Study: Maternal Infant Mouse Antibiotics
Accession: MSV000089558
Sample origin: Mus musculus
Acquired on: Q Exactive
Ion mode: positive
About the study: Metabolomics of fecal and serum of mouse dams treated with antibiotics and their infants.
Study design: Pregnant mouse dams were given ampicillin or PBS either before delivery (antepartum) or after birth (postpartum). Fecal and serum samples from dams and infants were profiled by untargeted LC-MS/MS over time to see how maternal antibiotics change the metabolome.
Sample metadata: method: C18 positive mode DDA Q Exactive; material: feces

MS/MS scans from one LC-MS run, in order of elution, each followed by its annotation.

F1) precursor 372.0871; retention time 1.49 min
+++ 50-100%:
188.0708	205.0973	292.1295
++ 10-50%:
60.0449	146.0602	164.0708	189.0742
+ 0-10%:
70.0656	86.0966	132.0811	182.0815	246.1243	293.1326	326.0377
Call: Ion C14H18N3O7S+, likely [M+H]+ of C14H17N3O7S; structure open. Class: Carboxylic acids and derivatives.
Chance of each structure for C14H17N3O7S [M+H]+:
- 0.21 NC(COS(=O)(=O)O)C(=O)NC(Cc1c[nH]c2ccccc12)C(=O)O (in silico)
- 0.79 other
Fragment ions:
- 292.1295 C14H18N3O4+ (SO3 lost)
- 246.1243 C13H16N3O2+
- 205.0973 C11H13N2O2+
- 188.0708 C11H10NO2+
- 182.0815 C9H12NO3+
- 164.0708 C9H10NO2+
- 146.0602 C9H8NO+
- 132.0811 C9H10N+
- 86.0966 C5H12N+
- 70.0656 C4H8N+
- 60.0449 C2H6NO+

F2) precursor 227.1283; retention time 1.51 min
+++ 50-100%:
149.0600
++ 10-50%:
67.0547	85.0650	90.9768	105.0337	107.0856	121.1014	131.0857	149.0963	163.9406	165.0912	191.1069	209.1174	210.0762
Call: Ion C12H19O4+, likely [M+H]+ of C12H18O4; structure open.
Chance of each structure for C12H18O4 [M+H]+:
- 0.09 12-hydroxyjasmonic acid, O=C(O)CC1CCC(=O)C1CC=CCCO
- 0.04 Dendrodolide F, CC1CC=CC(O)CC=CC(O)CC(=O)O1
- 0.03 [(2E,6E)-8-acetyloxyocta-2,6-dienyl] acetate, CC(=O)OCC=CCCC=CCOC(C)=O
- 0.84 other
Fragment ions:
- 209.1174 C12H17O3+ (H2O lost)
- 191.1069 C12H15O2+ (2 H2O lost)
- 165.0912 C10H13O2+ (C2H6O2 lost)
- 149.0963 C10H13O+ (C2H6O3 lost)
- 149.0600 C9H9O2+ (C3H10O2 lost)
- 131.0857 C10H11+ (C2H8O4 lost)
- 107.0856 C8H11+
- 105.0337 C7H5O+
- 85.0650 C5H9O+
- 67.0547 C5H7+

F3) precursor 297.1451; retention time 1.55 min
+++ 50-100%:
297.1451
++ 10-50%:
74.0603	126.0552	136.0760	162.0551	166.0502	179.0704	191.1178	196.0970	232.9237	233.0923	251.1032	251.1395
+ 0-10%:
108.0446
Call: Ion C14H21N2O5+, likely [M+H]+ of C14H20N2O5; structure open. Class: Carboxylic acids and derivatives.
Fragment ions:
- 297.1451 precursor
- 251.1395 C13H19N2O3+ (CH2O2 lost)
- 251.1032 C12H15N2O4+ (C2H6O lost)
- 233.0923 C12H13N2O3+ (C2H8O2 lost)
- 196.0970 C10H14NO3+
- 191.1178 C11H15N2O+
- 179.0704 C10H11O3+
- 166.0502 C8H8NO3+
- 162.0551 C9H8NO2+
- 136.0760 C8H10NO+
- 126.0552 C6H8NO2+
- 108.0446 C6H6NO+
- 74.0603 C3H8NO+
